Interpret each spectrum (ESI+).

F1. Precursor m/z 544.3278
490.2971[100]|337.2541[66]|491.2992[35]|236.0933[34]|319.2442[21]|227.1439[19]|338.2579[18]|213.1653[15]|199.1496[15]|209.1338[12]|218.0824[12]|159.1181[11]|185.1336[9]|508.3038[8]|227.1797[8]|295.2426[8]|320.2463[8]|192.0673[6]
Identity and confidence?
Ion C31H46NO7+, likely [M+H]+ of C31H45NO7; structure open. Class: Steroids and steroid derivatives. Confidence 0.99. It comes off at 325 s.
Possible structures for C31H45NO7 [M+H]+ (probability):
- 19% CC(CCC(=O)Nc1ccc(O)c(C(=O)O)c1)C1CCC2C3C(O)CC4CC(O)CCC4(C)C3CC(O)C12C (in silico)
- 81% not listed
Peaks:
- 490.2971 = C31H40NO4+ (3 H2O lost)
- 337.2541 = C24H33O+
- 319.2442 = C24H31+
- 295.2426 = C22H31+
- 236.0933 = C12H14NO4+
- 227.1797 = C17H23+
- 227.1439 = C16H19O+
- 218.0824 = C12H12NO3+
- 213.1653 = C16H21+
- 209.1338 = C16H17+
- 199.1496 = C15H19+
- 192.0673 = C10H10NO3+
- 185.1336 = C14H17+
- 159.1181 = C12H15+

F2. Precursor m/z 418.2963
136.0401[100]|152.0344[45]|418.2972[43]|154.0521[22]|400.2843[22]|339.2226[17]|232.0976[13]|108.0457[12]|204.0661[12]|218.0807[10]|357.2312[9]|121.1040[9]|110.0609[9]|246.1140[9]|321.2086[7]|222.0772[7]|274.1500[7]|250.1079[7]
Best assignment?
Ion formula C25H40NO4+; adduct and structure open. Another ion of the same compound would help confirm this. Confidence 0.96. It comes off at 428 s.
Peaks:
- 418.2972 = C25H40NO4+ (precursor)
- 400.2843 = C25H38NO3+ (H2O lost)
- 321.2086 = C19H29O4+ (C6H11N lost)
- 250.1079 = C13H16NO4+
- 246.1140 = C14H16NO3+
- 232.0976 = C13H14NO3+
- 222.0772 = C11H12NO4+
- 218.0807 = C12H12NO3+
- 204.0661 = C11H10NO3+
- 154.0521 = C7H8NO3+
- 152.0344 = C7H6NO3+
- 136.0401 = C7H6NO2+
- 110.0609 = C6H8NO+
- 108.0457 = C6H6NO+

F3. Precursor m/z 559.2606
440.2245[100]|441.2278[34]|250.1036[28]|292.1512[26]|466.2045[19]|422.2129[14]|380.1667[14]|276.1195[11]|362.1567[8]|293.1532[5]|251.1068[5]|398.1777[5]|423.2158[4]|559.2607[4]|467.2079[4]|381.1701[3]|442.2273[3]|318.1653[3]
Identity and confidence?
Ion C33H36FN2O5+, likely [M+H]+ of C33H35FN2O5; structure open. Class: Pyrroles. Confidence 0.99. It comes off at 350 s.
Peaks:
- 559.2607 = C33H36FN2O5+ (precursor)
- 292.1512 = C20H19FN+
- 276.1195 = C19H15FN+
- 250.1036 = C17H13FN+

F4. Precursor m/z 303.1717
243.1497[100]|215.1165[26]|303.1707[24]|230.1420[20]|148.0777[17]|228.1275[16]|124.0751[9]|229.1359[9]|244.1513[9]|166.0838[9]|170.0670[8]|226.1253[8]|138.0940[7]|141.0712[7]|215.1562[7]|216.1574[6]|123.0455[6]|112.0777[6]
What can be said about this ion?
Ion C17H23N2O3+, likely [M+H]+ of C17H22N2O3; structure open. Confidence 0.92. It comes off at 287 s.
Possible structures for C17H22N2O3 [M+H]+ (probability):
- 8% CCC1=C(C)C(=O)NC1=Cc1[nH]c(C)c(CCC(=O)O)c1C
- 4% CCC1=C(CC)C(=Cc2[nH]cc(CCC(=O)O)c2C)NC1=O
- 88% not listed
Peaks:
- 303.1707 = C17H23N2O3+ (precursor)
- 243.1497 = C15H19N2O+ (C2H4O2 lost)
- 229.1359 = C14H17N2O+ (C3H6O2 lost)
- 226.1253 = C15H16NO+ (C2H7NO2 lost)
- 215.1562 = C14H19N2+ (C3H4O3 lost)
- 148.0777 = C9H10NO+
- 141.0712 = C11H9+
- 124.0751 = C7H10NO+
- 123.0455 = C7H7O2+
- 112.0777 = C6H10NO+

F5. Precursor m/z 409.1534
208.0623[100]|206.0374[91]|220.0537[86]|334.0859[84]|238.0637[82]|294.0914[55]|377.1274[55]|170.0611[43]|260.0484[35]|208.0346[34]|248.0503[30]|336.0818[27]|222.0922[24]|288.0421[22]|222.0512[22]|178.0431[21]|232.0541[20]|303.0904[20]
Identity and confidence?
Best structure, with high confidence: amlodipine, CCOC(=O)C1=C(COCCN)NC(C)=C(C(=O)OC)C1c1ccccc1Cl (C20H25ClN2O5, [M+H]+). Confidence 0.96. It comes off at 274 s.
Possible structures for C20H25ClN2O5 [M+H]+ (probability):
- 96% amlodipine, CCOC(=O)C1=C(COCCN)NC(C)=C(C(=O)OC)C1c1ccccc1Cl
- 4% not listed
Peaks:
- 377.1274 = C19H22ClN2O4+ (CH4O lost)
- 334.0859 = C17H17ClNO4+ from *C1=C(C(=O)OCC)C(c2ccccc2Cl)C(C(=O)OC)=C(C)N1
- 303.0904 = C16H16ClN2O2+
- 294.0914 = C15H17ClNO3+
- 260.0484 = C14H11ClNO2+
- 248.0503 = C13H11ClNO2+
- 238.0637 = C12H13ClNO2+
- 232.0541 = C13H11ClNO+
- 220.0537 = C12H11ClNO+
- 208.0623 = C10H10NO4+
- 206.0374 = C11H9ClNO+
- 178.0431 = C10H9ClN+
- 170.0611 = C11H8NO+

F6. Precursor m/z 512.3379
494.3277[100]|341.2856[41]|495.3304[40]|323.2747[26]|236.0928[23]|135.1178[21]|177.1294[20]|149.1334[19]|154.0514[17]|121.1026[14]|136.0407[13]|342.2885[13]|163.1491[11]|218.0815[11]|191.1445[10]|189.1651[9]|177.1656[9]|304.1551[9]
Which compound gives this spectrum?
Ion C31H46NO5+, likely [M+H]+ of C31H45NO5; structure open. Class: Steroids and steroid derivatives. Confidence 0.98. It comes off at 417 s.
Possible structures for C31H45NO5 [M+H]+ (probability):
- 20% CC(CCC(=O)Nc1ccc(O)c(C(=O)O)c1)C1CCC2C3CCC4CC(O)CCC4(C)C3CCC12C (in silico)
- 5% CC(CCC(=O)Nc1ccc(O)c(C(=O)O)c1)C1CCC2C3C(O)CC4CCCCC4(C)C3CCC12C
- 75% not listed
Peaks:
- 494.3277 = C31H44NO4+ (H2O lost)
- 341.2856 = C24H37O+
- 323.2747 = C24H35+
- 304.1551 = C17H22NO4+
- 236.0928 = C12H14NO4+
- 218.0815 = C12H12NO3+
- 191.1445 = C13H19O+
- 189.1651 = C14H21+
- 177.1656 = C13H21+
- 177.1294 = C12H17O+
- 163.1491 = C12H19+
- 154.0514 = C7H8NO3+
- 149.1334 = C11H17+
- 136.0407 = C7H6NO2+
- 135.1178 = C10H15+
- 121.1026 = C9H13+

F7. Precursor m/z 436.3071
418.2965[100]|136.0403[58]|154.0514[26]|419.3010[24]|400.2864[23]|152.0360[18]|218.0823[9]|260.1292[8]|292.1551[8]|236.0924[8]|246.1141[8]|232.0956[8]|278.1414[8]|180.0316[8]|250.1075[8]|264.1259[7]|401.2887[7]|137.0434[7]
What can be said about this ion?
Ion C25H42NO5+, likely [M+H]+ of C25H41NO5; structure open. Class: Benzene and substituted derivatives. Confidence 1.00. It comes off at 428 s.
Possible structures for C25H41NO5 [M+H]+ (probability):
- 21% CCCCCCC(O)CCCCCCCCCCC(=O)Nc1ccc(O)c(C(=O)O)c1 (in silico)
- 79% not listed
Peaks:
- 418.2965 = C25H40NO4+ (H2O lost)
- 400.2864 = C25H38NO3+ (2 H2O lost)
- 292.1551 = C16H22NO4+
- 278.1414 = C15H20NO4+
- 264.1259 = C14H18NO4+
- 250.1075 = C13H16NO4+
- 236.0924 = C12H14NO4+
- 218.0823 = C12H12NO3+
- 180.0316 = C8H6NO4+
- 154.0514 = C7H8NO3+
- 152.0360 = C7H6NO3+
- 136.0403 = C7H6NO2+

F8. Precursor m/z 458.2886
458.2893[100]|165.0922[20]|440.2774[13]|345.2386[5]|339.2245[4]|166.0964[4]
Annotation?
Ion C25H41NNaO5+, likely [M+Na]+ of C25H41NO5; structure open. Class: Benzene and substituted derivatives. Another ion of the same compound would help confirm this. Confidence 0.93. It comes off at 428 s.
Peaks:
- 458.2893 = C25H41NNaO5+ (precursor)
- 440.2774 = C25H39NNaO4+ (H2O lost)
- 165.0922 = C10H13O2+

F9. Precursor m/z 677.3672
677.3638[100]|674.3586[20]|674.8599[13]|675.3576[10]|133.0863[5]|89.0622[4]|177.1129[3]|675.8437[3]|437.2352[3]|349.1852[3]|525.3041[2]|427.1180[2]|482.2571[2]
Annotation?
No annotation. It comes off at 234 s.

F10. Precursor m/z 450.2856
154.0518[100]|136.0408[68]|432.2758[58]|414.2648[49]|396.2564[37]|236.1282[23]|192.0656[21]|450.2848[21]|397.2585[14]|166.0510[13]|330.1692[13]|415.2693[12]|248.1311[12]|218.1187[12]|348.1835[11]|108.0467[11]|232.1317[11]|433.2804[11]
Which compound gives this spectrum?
Ion formula C25H40NO6+; adduct and structure open. Confidence 0.99. It comes off at 335 s.
Peaks:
- 450.2848 = C25H40NO6+ (precursor)
- 432.2758 = C25H38NO5+ (H2O lost)
- 414.2648 = C25H36NO4+ (2 H2O lost)
- 396.2564 = C25H34NO3+ (3 H2O lost)
- 348.1835 = C19H26NO5+
- 248.1311 = C14H18NO3+
- 236.1282 = C13H18NO3+
- 218.1187 = C13H16NO2+
- 192.0656 = C10H10NO3+
- 166.0510 = C8H8NO3+
- 154.0518 = C7H8NO3+
- 136.0408 = C7H6NO2+

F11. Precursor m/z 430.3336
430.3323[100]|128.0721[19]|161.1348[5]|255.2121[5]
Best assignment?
Ion formula C27H44NO3+; adduct and structure open. Confidence 0.95. It comes off at 251 s.
Peaks:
- 430.3323 = C27H44NO3+ (precursor)
- 255.2121 = C19H27+
- 161.1348 = C12H17+
- 128.0721 = C6H10NO2+

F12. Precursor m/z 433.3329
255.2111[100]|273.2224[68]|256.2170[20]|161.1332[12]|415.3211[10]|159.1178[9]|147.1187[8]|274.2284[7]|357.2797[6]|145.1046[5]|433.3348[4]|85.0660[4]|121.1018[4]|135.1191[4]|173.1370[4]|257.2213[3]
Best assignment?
Ion formula C27H45O4+; adduct and structure open. Confidence 1.00. It comes off at 422 s.
Peaks:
- 433.3348 = C27H45O4+ (precursor)
- 415.3211 = C27H43O3+ (H2O lost)
- 357.2797 = C24H37O2+ (C3H8O2 lost)
- 273.2224 = C19H29O+
- 255.2111 = C19H27+
- 161.1332 = C12H17+
- 159.1178 = C12H15+
- 147.1187 = C11H15+
- 121.1018 = C9H13+
- 85.0660 = C5H9O+

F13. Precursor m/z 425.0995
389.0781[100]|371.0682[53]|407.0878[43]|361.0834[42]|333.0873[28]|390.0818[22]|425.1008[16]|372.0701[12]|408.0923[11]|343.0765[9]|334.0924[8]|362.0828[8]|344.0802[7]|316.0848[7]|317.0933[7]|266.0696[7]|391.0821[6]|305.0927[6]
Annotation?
Ion C21H17N2O8+, likely [M+H]+ of C21H16N2O8; structure open. Class: Benzene and substituted derivatives. Confidence 0.91. It comes off at 264 s.
Peaks:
- 425.1008 = C21H17N2O8+ (precursor)
- 407.0878 = C21H15N2O7+ (H2O lost)
- 389.0781 = C21H13N2O6+ (2 H2O lost)
- 371.0682 = C21H11N2O5+ (3 H2O lost)
- 361.0834 = C20H13N2O5+ (CH2O2 + H2O lost)
- 344.0802 = C17H14NO7+ (C4H3NO lost)
- 343.0765 = C20H11N2O4+ (CH6O4 lost)
- 333.0873 = C19H13N2O4+ (C2H4O4 lost)
- 317.0933 = C19H13N2O3+
- 316.0848 = C16H14NO6+
- 305.0927 = C18H13N2O3+

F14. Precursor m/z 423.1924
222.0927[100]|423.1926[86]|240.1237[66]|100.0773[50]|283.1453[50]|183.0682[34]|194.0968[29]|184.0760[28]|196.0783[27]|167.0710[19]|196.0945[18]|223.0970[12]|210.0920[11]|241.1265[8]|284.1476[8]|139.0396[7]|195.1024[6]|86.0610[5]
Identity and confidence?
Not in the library, but it fragments like Carvedilol (COc1ccccc1OCCNCC(O)COc1cccc2[nH]c3ccccc3c12) offset by +15.9949 = +O. Formula C24H26N2O5, [M+H]+. The link is tentative. It comes off at 236 s.
Peaks:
- 423.1926 = C24H27N2O5+ (precursor)
- 283.1453 = C17H19N2O2+
- 240.1237 = C12H18NO4+
- 222.0927 = C15H12NO+
- 210.0920 = C14H12NO+
- 196.0783 = C13H10NO+
- 194.0968 = C14H12N+
- 184.0760 = C12H10NO+
- 167.0710 = C9H11O3+
- 139.0396 = C7H7O3+
- 100.0773 = C5H10NO+
- 86.0610 = C4H8NO+

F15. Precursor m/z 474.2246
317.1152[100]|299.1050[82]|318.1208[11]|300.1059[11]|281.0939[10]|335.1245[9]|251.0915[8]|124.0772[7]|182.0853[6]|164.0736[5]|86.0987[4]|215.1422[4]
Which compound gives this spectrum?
Ion formula C24H32N3O7+; adduct and structure open. Confidence 0.96. It comes off at 205 s.
Peaks:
- 335.1245 = C16H19N2O6+
- 317.1152 = C16H17N2O5+
- 299.1050 = C16H15N2O4+
- 281.0939 = C16H13N2O3+
- 124.0772 = C7H10NO+

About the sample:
Source: Homo sapiens
Acquired on: impact
Material: feces
Treatment: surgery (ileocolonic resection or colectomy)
Clinical group: Crohn's disease
Study: SEED Grants - IBD Fecal
Tags: GNPS, IBD, Fecal, Metabolomics
